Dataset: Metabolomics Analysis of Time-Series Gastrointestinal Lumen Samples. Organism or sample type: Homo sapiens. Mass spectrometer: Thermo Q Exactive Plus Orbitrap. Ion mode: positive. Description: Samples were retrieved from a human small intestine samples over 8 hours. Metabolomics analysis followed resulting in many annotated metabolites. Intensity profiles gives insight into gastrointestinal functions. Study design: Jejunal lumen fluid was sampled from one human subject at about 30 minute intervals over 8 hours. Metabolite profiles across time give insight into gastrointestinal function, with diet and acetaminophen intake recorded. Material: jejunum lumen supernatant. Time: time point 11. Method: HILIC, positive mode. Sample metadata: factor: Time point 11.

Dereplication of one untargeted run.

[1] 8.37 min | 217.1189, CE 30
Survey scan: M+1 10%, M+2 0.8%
strong (>30%): 70.0653 [C4H8N+ (loss of C5H9NO4)] 217.1189 [C9H17N2O4+ (precursor)]
medium (5-30%): 116.0709 [C5H10NO2+ (loss of C4H7NO2)] 74.0602 [C3H8NO+ (loss of C6H9NO3)]
weak (<5%): 199.1081
Result: C9H17N2O4+; most likely C9H16N2O4 as [M+H]+. No structure assigned. Likely class: Carboxylic acids and derivatives. Estimated probability 1.00.
Ranked candidates for C9H16N2O4 [M+H]+: prolylthreonine, CC(O)C(NC(=O)C1CCCN1)C(=O)O: 0.47; H-thr-pro-oh, CC(O)C(N)C(=O)N1CCCC1C(=O)O: 0.04; other: 0.49

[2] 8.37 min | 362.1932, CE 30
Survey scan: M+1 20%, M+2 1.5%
strong (>30%): 215.1396 [C10H19N2O3+ (loss of C5H9NO4)] 120.0658 [C4H10NO3+] 197.1290 [C10H17N2O2+ (loss of C5H11NO5)] 86.0966 [C5H12N+]
medium (5-30%): 102.0552 [C4H8NO2+] 243.1346 [C11H19N2O4+ (loss of C4H9NO3)] 129.0662 [C5H9N2O2+] 74.0602 [C3H8NO+] 326.1719 [C15H24N3O5+ (loss of 2 H2O)] 225.1238 [C11H17N2O3+ (loss of C4H11NO4)]
Result: C15H28N3O7+; most likely C15H27N3O7 as [M+H]+. No structure assigned. Likely class: Polypeptides. Estimated probability 0.96.
Ranked candidates for C15H27N3O7 [M+H]+: Ile-Glu-Thr, CCC(C)C(N)C(=O)NC(CCC(=O)O)C(=O)NC(C(=O)O)C(C)O: 0.25; Leu-Glu-Thr, CC(C)CC(N)C(=O)NC(CCC(=O)O)C(=O)NC(C(=O)O)C(C)O: 0.05; other: 0.70

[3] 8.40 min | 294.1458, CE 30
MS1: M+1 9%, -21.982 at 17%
strong (>30%): 294.1456 [C14H20N3O4+ (precursor)] 166.0867 [C9H12NO2+ (loss of C5H8N2O2)]
medium (5-30%): 249.1241 [C13H17N2O3+ (loss of CH3NO)] 276.1446 258.1344 277.1190 [C14H17N2O4+ (loss of NH3)] 148.0759 [C9H10NO+ (loss of C5H10N2O3)] 230.1393
weak (<5%): 132.1021 [C6H14NO2+ (loss of C8H6N2O2)] 86.0966 [C5H12N+]
Result: Ion formula C14H20N3O4+; adduct and structure open. Likely class: Carboxylic acids and derivatives. Estimated probability 0.99.

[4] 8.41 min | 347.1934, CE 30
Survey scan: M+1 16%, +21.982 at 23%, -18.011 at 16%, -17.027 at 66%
strong (>30%): 187.1445 [C9H19N2O2+ (loss of C5H8N2O4)] 147.0768 [C5H11N2O3+] 86.0966 [C5H12N+] 133.0611 [C4H9N2O3+] 215.1398 [C10H19N2O3+ (loss of C4H8N2O3)]
medium (5-30%): 173.1290 [C8H17N2O2+ (loss of C6H10N2O4)] 130.0502 [C5H8NO3+] 101.0711 [C4H9N2O+] 106.0501 [C3H8NO3+] 329.1836 [C14H25N4O5+ (loss of H2O)]
Result: Ion formula C14H27N4O6+; adduct and structure open. This ion alone may not settle the call. Estimated probability 0.94.

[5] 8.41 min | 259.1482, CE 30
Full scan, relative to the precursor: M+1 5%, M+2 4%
strong (>30%): 84.0810 [C5H10N+ (loss of C7H13NO2S)]
medium (5-30%): 127.0506 [C5H7N2O2+ (loss of C7H16S)] 98.0964 [C6H12N+ (loss of C6H11NO2S)] 241.1172
weak (<5%): 160.0801 [C7H14NOS+ (loss of C5H9NO)] 130.0864 181.0977 70.0652 159.0764 214.1086
Result: Formula only (level 4): ion C12H23N2O2S+; adduct uncertain.
